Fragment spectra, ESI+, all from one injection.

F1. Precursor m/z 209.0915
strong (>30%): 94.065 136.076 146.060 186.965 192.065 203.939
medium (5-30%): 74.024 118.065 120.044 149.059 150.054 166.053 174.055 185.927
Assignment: C10H12N2O3, seen as [M+H]+; assigned to Kynurenine, Nc1ccccc1C(=O)CC(N)C(=O)O. Class: Organooxygen compounds. (p = 0.94). RT = 0.5 min.
Ranked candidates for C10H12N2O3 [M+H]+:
94% Kynurenine, Nc1ccccc1C(=O)CC(N)C(=O)O
6% something else

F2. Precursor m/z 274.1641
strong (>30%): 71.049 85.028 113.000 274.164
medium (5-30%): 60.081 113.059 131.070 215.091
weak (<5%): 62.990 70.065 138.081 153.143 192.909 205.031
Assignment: The ion is C13H24NO5+. (p = 1.00). RT = 0.6 min

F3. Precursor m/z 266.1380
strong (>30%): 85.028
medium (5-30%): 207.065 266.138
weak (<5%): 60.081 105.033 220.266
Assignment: The ion is C14H20NO4+. (p = 1.00). RT = 2.0 min

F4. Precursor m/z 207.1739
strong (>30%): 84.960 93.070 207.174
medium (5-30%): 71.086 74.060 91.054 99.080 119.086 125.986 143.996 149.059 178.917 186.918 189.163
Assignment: The ion is C14H23O+. (p = 0.92). RT = 4.2 min

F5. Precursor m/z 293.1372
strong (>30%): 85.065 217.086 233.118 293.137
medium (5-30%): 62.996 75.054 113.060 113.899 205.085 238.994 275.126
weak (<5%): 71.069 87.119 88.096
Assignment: The ion is C16H21O5+. (p = 0.99). RT = 4.2 min

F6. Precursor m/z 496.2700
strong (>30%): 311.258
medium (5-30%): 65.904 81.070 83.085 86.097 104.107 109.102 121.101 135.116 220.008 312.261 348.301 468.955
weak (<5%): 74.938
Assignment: Level 4: C24H35F2N5O4 | [M+H]+. RT = 5.6 min

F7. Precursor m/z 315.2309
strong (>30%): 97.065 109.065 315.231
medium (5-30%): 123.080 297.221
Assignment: [M+H]+, C21H30O2, C12(C)CCC3C(CCC4=CC(=O)CCC43C)C1CCC2C(C)=O, progesterone [level 2] The isomer CC(=O)C1CCC2C3CC=C4CC(=O)CCC4(C)C3CCC12C fits about as well. Belongs to Steroids and steroid derivatives. RT = 5.9 min

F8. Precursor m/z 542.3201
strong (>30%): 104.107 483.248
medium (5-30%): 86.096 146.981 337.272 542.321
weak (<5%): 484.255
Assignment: Ion C26H50NNaO7P+, likely [M+Na]+ of C26H50NO7P; structure open. (p = 0.99). RT = 6.2 min

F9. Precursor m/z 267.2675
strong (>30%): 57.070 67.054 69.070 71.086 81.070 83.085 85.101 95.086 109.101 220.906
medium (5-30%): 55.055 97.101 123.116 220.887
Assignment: The ion is C18H35O+. Class: Fatty Acyls. (p = 1.00). RT = 6.8 min

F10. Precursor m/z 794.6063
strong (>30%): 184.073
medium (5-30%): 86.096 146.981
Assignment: Ion C46H85NO7P+, likely [M+H]+ of C46H84NO7P; structure open. (p = 0.94). RT = 8.2 min

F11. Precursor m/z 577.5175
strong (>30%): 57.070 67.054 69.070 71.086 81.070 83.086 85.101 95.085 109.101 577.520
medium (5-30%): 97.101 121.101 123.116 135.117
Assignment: The ion is C37H69O4+. (p = 1.00). RT = 10.8 min

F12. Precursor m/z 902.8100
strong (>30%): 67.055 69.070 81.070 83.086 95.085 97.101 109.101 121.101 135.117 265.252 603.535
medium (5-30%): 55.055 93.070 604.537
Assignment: Ion C57H108NO6+, likely [M+NH4]+ of C57H104O6; structure open. Class: Glycerolipids. (p = 0.97). RT = 11.6 min

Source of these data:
Sample origin: Mus musculus
Instrument: Q Exactive
Preparation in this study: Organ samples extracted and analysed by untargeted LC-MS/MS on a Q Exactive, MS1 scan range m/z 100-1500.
This injection: material: lung; sex: female
Project: ABX 3D Mouse Plates 22-28
